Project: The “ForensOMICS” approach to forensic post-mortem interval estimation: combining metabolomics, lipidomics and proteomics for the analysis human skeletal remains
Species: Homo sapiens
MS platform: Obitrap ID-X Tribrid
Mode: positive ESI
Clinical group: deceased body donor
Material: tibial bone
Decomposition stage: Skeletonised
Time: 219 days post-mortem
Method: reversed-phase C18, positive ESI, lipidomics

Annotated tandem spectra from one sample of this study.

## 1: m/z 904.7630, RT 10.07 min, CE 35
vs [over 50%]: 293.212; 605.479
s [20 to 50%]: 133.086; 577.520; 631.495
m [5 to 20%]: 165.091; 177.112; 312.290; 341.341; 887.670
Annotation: Tentative composition C55H102NO8+.
Peak formulas, by exact mass: 631.495 = C39H67O6+; 605.479 = C37H65O6+; 577.520 = C37H69O4+; 341.341 = C22H45O2+; 312.290 = C19H38NO2+; 293.212 = C18H29O3+; 165.091 = C10H13O2+

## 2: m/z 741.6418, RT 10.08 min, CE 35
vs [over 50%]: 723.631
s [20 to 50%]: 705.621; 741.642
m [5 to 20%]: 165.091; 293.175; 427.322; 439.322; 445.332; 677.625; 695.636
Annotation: Tentative composition C48H85O5+. Confidence 0.58.
Peak formulas, by exact mass: 741.642 = C48H85O5+ (precursor); 723.631 = C48H83O4+ loss of H2O; 705.621 = C48H81O3+ loss of 2 H2O; 695.636 = C47H83O3+ loss of CH2O2; 677.625 = C47H81O2+ loss of CH2O2 + H2O; 445.332 = C28H45O4+; 427.322 = C28H43O3+; 293.175 = C17H25O4+; 165.091 = C10H13O2+

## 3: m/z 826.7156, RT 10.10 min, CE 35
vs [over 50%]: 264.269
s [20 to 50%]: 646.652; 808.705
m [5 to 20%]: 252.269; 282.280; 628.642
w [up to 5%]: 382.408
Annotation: Fragments are those of a hexosylceramide. Mass fits HexCer 18:1;O2/25:0, C49H95NO8, as [M+H]+. Double-bond positions are not determined.
Peak formulas, by exact mass: 808.705 = C49H94NO7+ loss of H2O; 646.652 = C43H84NO2+ loss of C6H12O6; 282.280 = C18H36NO+; 264.269 = C18H34N+; 252.269 = C17H34N+

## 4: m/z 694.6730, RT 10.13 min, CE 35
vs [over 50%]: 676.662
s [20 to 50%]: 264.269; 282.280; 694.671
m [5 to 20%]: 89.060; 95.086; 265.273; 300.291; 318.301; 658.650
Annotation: C44H88NO4+; most likely C44H87NO4 as [M+H]+. No structure assigned. Confidence 0.95.
Peak formulas, by exact mass: 694.671 = C44H88NO4+ (precursor); 676.662 = C44H86NO3+ loss of H2O; 658.650 = C44H84NO2+ loss of 2 H2O; 318.301 = C18H40NO3+; 300.291 = C18H38NO2+; 282.280 = C18H36NO+; 264.269 = C18H34N+; 95.086 = C7H11+

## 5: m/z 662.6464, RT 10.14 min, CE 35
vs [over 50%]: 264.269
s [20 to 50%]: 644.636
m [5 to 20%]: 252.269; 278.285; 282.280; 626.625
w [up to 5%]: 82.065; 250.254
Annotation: Head-group and chain ions give ceramide: Cer 18:1;O2/25:1, C43H83NO3, [M+H]+.
Peak formulas, by exact mass: 644.636 = C43H82NO2+ loss of H2O; 626.625 = C43H80NO+ loss of 2 H2O; 282.280 = C18H36NO+; 278.285 = C19H36N+; 264.269 = C18H34N+; 252.269 = C17H34N+

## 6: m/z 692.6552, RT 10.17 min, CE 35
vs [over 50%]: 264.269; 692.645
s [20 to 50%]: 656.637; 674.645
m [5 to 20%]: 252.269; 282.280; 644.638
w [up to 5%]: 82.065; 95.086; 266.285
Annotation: C44H86NO4+; most likely C44H85NO4 as [M+H]+. No structure assigned. Confidence 0.95.
Peak formulas, by exact mass: 674.645 = C44H84NO3+ loss of H2O; 656.637 = C44H82NO2+ loss of 2 H2O; 282.280 = C18H36NO+; 266.285 = C18H36N+; 264.269 = C18H34N+; 252.269 = C17H34N+; 95.086 = C7H11+; 82.065 = C5H8N+

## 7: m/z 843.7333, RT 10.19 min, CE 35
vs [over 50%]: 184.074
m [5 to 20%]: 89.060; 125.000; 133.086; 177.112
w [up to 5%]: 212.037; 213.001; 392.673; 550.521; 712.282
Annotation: [M+H]+ of SM 44:1;O2, C49H99N2O6P. Confidence 0.99.
Peak formulas, by exact mass: 184.074 = C5H15NO4P+; 125.000 = C2H6O4P+

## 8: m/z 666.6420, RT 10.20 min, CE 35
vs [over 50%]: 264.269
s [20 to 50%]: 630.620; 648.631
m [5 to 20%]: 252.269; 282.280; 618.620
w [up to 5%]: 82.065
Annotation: Tentative: Cer 42:1;O3 (C42H83NO4, [M+H]+).
Peak formulas, by exact mass: 648.631 = C42H82NO3+ loss of H2O; 630.620 = C42H80NO2+ loss of 2 H2O; 618.620 = C41H80NO2+ loss of CH4O2; 282.280 = C18H36NO+; 264.269 = C18H34N+; 252.269 = C17H34N+

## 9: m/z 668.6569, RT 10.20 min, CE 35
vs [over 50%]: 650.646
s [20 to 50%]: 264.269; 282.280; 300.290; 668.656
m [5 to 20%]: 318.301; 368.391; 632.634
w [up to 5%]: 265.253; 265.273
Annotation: The ion is C42H86NO4+. Confidence 1.00.
Peak formulas, by exact mass: 668.656 = C42H86NO4+ (precursor); 650.646 = C42H84NO3+ loss of H2O; 632.634 = C42H82NO2+ loss of 2 H2O; 318.301 = C18H40NO3+; 300.290 = C18H38NO2+; 282.280 = C18H36NO+; 265.253 = C18H33O+; 264.269 = C18H34N+

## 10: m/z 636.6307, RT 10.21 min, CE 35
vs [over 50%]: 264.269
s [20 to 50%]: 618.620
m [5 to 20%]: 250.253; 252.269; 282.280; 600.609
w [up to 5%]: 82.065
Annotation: ceramide; Cer 18:1;O2/23:0; C41H81NO3; [M+H]+. Double-bond positions are not determined.
Peak formulas, by exact mass: 618.620 = C41H80NO2+ loss of H2O; 600.609 = C41H78NO+ loss of 2 H2O; 282.280 = C18H36NO+; 264.269 = C18H34N+; 252.269 = C17H34N+; 250.253 = C17H32N+

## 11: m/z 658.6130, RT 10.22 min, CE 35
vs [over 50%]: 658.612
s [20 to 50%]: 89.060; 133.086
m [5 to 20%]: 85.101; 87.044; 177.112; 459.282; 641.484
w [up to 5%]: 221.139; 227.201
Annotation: [M+Na]+ of Cer 41:1;O2, C41H81NO3. This ion alone may not settle the call. Confidence 0.93.
Peak formulas, by exact mass: 658.612 = C41H81NNaO3+ (precursor); 227.201 = C14H27O2+; 87.044 = C4H7O2+; 85.101 = C6H13+

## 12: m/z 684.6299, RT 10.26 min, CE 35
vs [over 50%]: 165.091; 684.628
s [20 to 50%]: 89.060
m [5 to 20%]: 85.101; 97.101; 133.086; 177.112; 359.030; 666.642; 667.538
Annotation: [M+Na]+ of Cer 43:2;O2, C43H83NO3. This ion alone may not settle the call. Confidence 0.92.
Peak formulas, by exact mass: 684.628 = C43H83NNaO3+ (precursor); 165.091 = C10H13O2+; 97.101 = C7H13+; 85.101 = C6H13+

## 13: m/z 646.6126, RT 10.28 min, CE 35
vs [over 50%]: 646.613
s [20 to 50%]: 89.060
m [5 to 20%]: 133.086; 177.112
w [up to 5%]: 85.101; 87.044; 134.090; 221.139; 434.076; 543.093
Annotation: [M+Na]+ of Cer 40:0;O2, C40H81NO3. This ion alone may not settle the call. Confidence 0.91.
Peak formulas, by exact mass: 646.613 = C40H81NNaO3+ (precursor); 87.044 = C4H7O2+; 85.101 = C6H13+

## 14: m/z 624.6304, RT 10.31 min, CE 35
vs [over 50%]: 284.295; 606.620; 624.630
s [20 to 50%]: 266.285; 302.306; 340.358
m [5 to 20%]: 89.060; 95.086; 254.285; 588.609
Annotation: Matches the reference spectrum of Cer 40:0;O2: C40H81NO3, ion [M+H]+.
Peak formulas, by exact mass: 624.630 = C40H82NO3+ (precursor); 606.620 = C40H80NO2+ loss of H2O; 588.609 = C40H78NO+ loss of 2 H2O; 340.358 = C22H46NO+; 302.306 = C18H40NO2+; 284.295 = C18H38NO+; 266.285 = C18H36N+; 254.285 = C17H36N+; 95.086 = C7H11+

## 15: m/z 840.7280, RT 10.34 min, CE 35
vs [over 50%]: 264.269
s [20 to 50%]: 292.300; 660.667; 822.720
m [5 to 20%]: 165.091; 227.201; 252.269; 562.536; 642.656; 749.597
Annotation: Lipid: HexCer 18:1;O2/26:0 (C50H97NO8, [M+H]+). Double-bond positions are not determined.
Peak formulas, by exact mass: 822.720 = C50H96NO7+ loss of H2O; 660.667 = C44H86NO2+ loss of C6H12O6; 642.656 = C44H84NO+ loss of C6H14O7; 292.300 = C20H38N+; 264.269 = C18H34N+; 252.269 = C17H34N+; 227.201 = C14H27O2+; 165.091 = C10H13O2+

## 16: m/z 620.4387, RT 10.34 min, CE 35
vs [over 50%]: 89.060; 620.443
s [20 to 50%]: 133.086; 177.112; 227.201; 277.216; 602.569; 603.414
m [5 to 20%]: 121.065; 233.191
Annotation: C32H62NO10+; most likely C32H58O10 as [M+NH4]+. No structure assigned. Confidence 0.93.
Peak formulas, by exact mass: 620.443 = C32H62NO10+ (precursor); 277.216 = C18H29O2+; 233.191 = C16H25O+; 227.201 = C14H27O2+; 177.112 = C8H17O4+; 121.065 = C8H9O+; 89.060 = C4H9O2+
Possible structures for C32H58O10 [M+NH4]+ (probability): Igepal CA, CC(C)(C)CC(C)(C)c1ccc(OCCOCCOCCOCCOCCOCCOCCOCCOCCO)cc1, p=29%; CCCCCCCCc1ccc(OCCOCCOCCOCCOCCOCCOCCOCCOCCO)cc1, p=17%; CCCCCCCCc1ccccc1OCCOCCOCCOCCOCCOCCOCCOCCOCCO, p=3%; other, p=51%

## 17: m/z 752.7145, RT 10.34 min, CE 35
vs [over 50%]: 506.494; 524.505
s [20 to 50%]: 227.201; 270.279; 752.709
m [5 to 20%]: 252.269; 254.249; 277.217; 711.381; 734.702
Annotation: The ion is C47H94NO5+. Confidence 0.99.
Peak formulas, by exact mass: 752.709 = C47H94NO5+ (precursor); 734.702 = C47H92NO4+ loss of H2O; 524.505 = C33H66NO3+; 506.494 = C33H64NO2+; 277.217 = C18H29O2+; 270.279 = C17H36NO+; 254.249 = C16H32NO+; 252.269 = C17H34N+; 227.201 = C14H27O2+

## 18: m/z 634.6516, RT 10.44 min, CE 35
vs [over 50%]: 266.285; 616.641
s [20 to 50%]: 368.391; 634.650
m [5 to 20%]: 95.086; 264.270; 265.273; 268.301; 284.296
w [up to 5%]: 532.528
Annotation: The ion is C42H84NO2+. Confidence 1.00.
Peak formulas, by exact mass: 634.650 = C42H84NO2+ (precursor); 616.641 = C42H82NO+ loss of H2O; 284.296 = C18H38NO+; 268.301 = C18H38N+; 266.285 = C18H36N+; 264.270 = C18H34N+; 95.086 = C7H11+
Possible structures for C42H83NO2 [M+H]+ (probability): N-[(E,2S,3R)-3-hydroxyoctadec-4-en-2-yl]tetracosanamide, CCCCCCCCCCCCCC=CC(O)C(C)NC(=O)CCCCCCCCCCCCCCCCCCCCCCC, p=30%; other, p=70%

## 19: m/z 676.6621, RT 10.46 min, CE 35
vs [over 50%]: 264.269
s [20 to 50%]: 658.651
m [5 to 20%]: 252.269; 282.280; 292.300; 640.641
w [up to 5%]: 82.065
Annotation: Lipid: Cer 18:1;O2/26:1 (C44H85NO3, [M+H]+).
Peak formulas, by exact mass: 658.651 = C44H84NO2+ loss of H2O; 640.641 = C44H82NO+ loss of 2 H2O; 292.300 = C20H38N+; 282.280 = C18H36NO+; 264.269 = C18H34N+; 252.269 = C17H34N+

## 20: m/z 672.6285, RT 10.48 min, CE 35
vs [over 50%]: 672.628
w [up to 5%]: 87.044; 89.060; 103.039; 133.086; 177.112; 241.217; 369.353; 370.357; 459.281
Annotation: [M+Na]+ of Cer 42:1;O2, C42H83NO3. This ion alone may not settle the call. Confidence 0.91.
Peak formulas, by exact mass: 672.628 = C42H83NNaO3+ (precursor); 369.353 = C27H45+; 241.217 = C15H29O2+; 103.039 = C4H7O3+; 87.044 = C4H7O2+

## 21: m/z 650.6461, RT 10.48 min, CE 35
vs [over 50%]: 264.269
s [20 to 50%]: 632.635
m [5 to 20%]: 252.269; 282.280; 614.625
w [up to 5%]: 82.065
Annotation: [M+H]+ of Cer 18:1;O2/24:0, C42H83NO3 (rule-based lipid annotation).
Peak formulas, by exact mass: 632.635 = C42H82NO2+ loss of H2O; 614.625 = C42H80NO+ loss of 2 H2O; 282.280 = C18H36NO+; 264.269 = C18H34N+; 252.269 = C17H34N+

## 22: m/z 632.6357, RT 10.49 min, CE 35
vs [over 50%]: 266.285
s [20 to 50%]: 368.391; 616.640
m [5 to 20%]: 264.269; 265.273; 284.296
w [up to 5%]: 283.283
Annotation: C42H82NO2+; most likely C42H83NO3 as [M+H-H2O]+. No structure assigned. Confidence 0.92.
Peak formulas, by exact mass: 284.296 = C18H38NO+; 266.285 = C18H36N+; 264.269 = C18H34N+

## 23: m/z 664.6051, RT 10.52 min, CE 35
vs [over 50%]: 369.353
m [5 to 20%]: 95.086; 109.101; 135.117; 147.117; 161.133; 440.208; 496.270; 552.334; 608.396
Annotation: C45H74O2, [M+NH4]+: CE 18:3 or an isomer (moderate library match).
Peak formulas, by exact mass: 369.353 = C27H45+; 161.133 = C12H17+; 147.117 = C11H15+; 135.117 = C10H15+; 109.101 = C8H13+; 95.086 = C7H11+

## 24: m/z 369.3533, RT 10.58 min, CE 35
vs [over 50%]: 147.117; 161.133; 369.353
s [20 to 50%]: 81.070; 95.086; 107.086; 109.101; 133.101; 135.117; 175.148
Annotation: The ion is C27H45+. Class: Steroids and steroid derivatives. Confidence 1.00. May be an in-source fragment of 23.
Peak formulas, by exact mass: 369.353 = C27H45+ (precursor); 175.148 = C13H19+ loss of C14H26; 161.133 = C12H17+; 147.117 = C11H15+; 135.117 = C10H15+; 109.101 = C8H13+; 107.086 = C8H11+; 95.086 = C7H11+; 81.070 = C6H9+

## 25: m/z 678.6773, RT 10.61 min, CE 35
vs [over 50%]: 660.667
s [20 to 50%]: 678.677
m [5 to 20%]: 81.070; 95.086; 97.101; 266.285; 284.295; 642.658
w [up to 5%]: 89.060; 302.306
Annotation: The ion is C44H88NO3+. Confidence 1.00.
Peak formulas, by exact mass: 678.677 = C44H88NO3+ (precursor); 660.667 = C44H86NO2+ loss of H2O; 642.658 = C44H84NO+ loss of 2 H2O; 302.306 = C18H40NO2+; 284.295 = C18H38NO+; 266.285 = C18H36N+; 97.101 = C7H13+; 95.086 = C7H11+; 81.070 = C6H9+

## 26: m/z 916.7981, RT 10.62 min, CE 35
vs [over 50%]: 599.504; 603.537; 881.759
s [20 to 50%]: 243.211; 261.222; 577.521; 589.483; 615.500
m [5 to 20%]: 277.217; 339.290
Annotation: Tentative composition C57H106NO7+.
Peak formulas, by exact mass: 881.759 = C57H101O6+ loss of H2O + NH3; 615.500 = C39H67O5+; 603.537 = C39H71O4+; 599.504 = C39H67O4+; 589.483 = C37H65O5+; 577.521 = C37H69O4+; 339.290 = C21H39O3+; 277.217 = C18H29O2+; 261.222 = C18H29O+; 243.211 = C18H27+

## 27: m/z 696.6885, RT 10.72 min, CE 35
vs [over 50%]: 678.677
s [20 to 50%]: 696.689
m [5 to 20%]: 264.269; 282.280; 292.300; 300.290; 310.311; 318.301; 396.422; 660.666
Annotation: C44H90NO4+; most likely C44H89NO4 as [M+H]+. No structure assigned. Confidence 0.99.
Peak formulas, by exact mass: 696.689 = C44H90NO4+ (precursor); 678.677 = C44H88NO3+ loss of H2O; 660.666 = C44H86NO2+ loss of 2 H2O; 396.422 = C26H54NO+; 318.301 = C18H40NO3+; 310.311 = C20H40NO+; 300.290 = C18H38NO2+; 292.300 = C20H38N+; 282.280 = C18H36NO+; 264.269 = C18H34N+

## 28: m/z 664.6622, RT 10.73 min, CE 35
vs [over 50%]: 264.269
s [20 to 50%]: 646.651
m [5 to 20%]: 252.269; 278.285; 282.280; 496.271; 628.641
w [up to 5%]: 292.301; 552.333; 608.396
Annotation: Cer 18:1;O2/25:0, C43H85NO3, [M+H]+; ceramide by its class-specific fragments.
Peak formulas, by exact mass: 646.651 = C43H84NO2+ loss of H2O; 628.641 = C43H82NO+ loss of 2 H2O; 282.280 = C18H36NO+; 278.285 = C19H36N+; 264.269 = C18H34N+; 252.269 = C17H34N+

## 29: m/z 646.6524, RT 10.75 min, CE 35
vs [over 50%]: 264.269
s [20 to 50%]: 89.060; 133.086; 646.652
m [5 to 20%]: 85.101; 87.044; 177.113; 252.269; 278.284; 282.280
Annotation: C43H84NO2+; most likely C43H85NO3 as [M+H-H2O]+. No structure assigned. Confidence 0.93.
Peak formulas, by exact mass: 646.652 = C43H84NO2+ (precursor); 282.280 = C18H36NO+; 278.284 = C19H36N+; 264.269 = C18H34N+; 252.269 = C17H34N+; 87.044 = C4H7O2+; 85.101 = C6H13+

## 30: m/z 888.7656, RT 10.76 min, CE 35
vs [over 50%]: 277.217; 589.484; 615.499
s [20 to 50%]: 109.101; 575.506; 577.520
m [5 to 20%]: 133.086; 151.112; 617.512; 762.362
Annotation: C55H102NO7+; most likely C55H98O7 as [M+NH4]+. No structure assigned. Confidence 0.94.
Peak formulas, by exact mass: 615.499 = C39H67O5+; 589.484 = C37H65O5+; 577.520 = C37H69O4+; 575.506 = C37H67O4+; 277.217 = C18H29O2+; 151.112 = C10H15O+; 109.101 = C8H13+

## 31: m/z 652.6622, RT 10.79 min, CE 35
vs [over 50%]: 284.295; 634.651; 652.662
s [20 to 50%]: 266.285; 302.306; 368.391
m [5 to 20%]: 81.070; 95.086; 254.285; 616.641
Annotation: Cer 42:0;O2, C42H85NO3, [M+H]+ (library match). Sum composition; the individual chains are not resolved.
Peak formulas, by exact mass: 652.662 = C42H86NO3+ (precursor); 634.651 = C42H84NO2+ loss of H2O; 616.641 = C42H82NO+ loss of 2 H2O; 302.306 = C18H40NO2+; 284.295 = C18H38NO+; 266.285 = C18H36N+; 254.285 = C17H36N+; 95.086 = C7H11+

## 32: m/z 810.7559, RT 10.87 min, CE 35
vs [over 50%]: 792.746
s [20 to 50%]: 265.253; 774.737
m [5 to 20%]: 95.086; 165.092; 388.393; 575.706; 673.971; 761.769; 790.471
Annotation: The ion is C50H100NO6+. Confidence 0.91.
Peak formulas, by exact mass: 792.746 = C50H98NO5+ loss of H2O; 388.393 = C27H50N+; 265.253 = C18H33O+; 165.092 = C10H13O2+; 95.086 = C7H11+

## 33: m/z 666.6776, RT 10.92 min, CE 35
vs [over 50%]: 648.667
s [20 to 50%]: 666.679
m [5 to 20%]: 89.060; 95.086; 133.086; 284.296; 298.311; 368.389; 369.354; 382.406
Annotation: C43H88NO3+; most likely C43H87NO3 as [M+H]+. No structure assigned. Class: Sphingolipids. Confidence 0.98.
Peak formulas, by exact mass: 666.679 = C43H88NO3+ (precursor); 648.667 = C43H86NO2+ loss of H2O; 382.406 = C25H52NO+; 368.389 = C24H50NO+; 298.311 = C19H40NO+; 284.296 = C18H38NO+; 95.086 = C7H11+

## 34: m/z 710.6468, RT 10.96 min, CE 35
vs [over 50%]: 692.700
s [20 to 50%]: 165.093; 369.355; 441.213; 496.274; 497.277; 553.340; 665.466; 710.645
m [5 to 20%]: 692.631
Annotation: No confident match or formula.

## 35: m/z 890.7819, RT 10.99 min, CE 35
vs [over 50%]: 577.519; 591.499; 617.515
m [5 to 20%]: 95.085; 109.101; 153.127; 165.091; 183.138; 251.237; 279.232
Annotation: C55H104NO7+; most likely C55H100O7 as [M+NH4]+. No structure assigned. Confidence 0.97.
Peak formulas, by exact mass: 617.515 = C39H69O5+; 591.499 = C37H67O5+; 577.519 = C37H69O4+; 279.232 = C18H31O2+; 251.237 = C17H31O+; 183.138 = C11H19O2+; 165.091 = C10H13O2+; 153.127 = C10H17O+; 109.101 = C8H13+; 95.085 = C7H11+

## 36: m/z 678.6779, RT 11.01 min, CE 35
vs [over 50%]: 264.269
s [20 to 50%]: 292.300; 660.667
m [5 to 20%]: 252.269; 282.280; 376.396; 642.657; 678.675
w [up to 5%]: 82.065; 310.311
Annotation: Level 3: Cer 18:1;O2/26:0 | C44H87NO3 | [M+H]+.
Peak formulas, by exact mass: 678.675 = C44H88NO3+ (precursor); 660.667 = C44H86NO2+ loss of H2O; 642.657 = C44H84NO+ loss of 2 H2O; 292.300 = C20H38N+; 282.280 = C18H36NO+; 264.269 = C18H34N+; 252.269 = C17H34N+; 82.065 = C5H8N+

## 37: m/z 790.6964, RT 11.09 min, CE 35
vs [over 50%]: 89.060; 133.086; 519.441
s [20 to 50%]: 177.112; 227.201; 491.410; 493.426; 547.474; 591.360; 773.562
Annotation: Tentative composition C49H92NO6+.
Peak formulas, by exact mass: 547.474 = C35H63O4+; 519.441 = C33H59O4+; 493.426 = C31H57O4+; 491.410 = C31H55O4+; 227.201 = C14H27O2+

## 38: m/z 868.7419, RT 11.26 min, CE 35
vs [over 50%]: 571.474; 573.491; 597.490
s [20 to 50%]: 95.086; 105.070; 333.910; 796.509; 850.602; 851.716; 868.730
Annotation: triacylglycerol; TG 52:6; C55H94O6; [M+NH4]+.
Peak formulas, by exact mass: 868.730 = C55H98NO6+ (precursor); 851.716 = C55H95O6+ loss of NH3; 597.490 = C39H65O4+; 571.474 = C37H63O4+; 105.070 = C8H9+; 95.086 = C7H11+
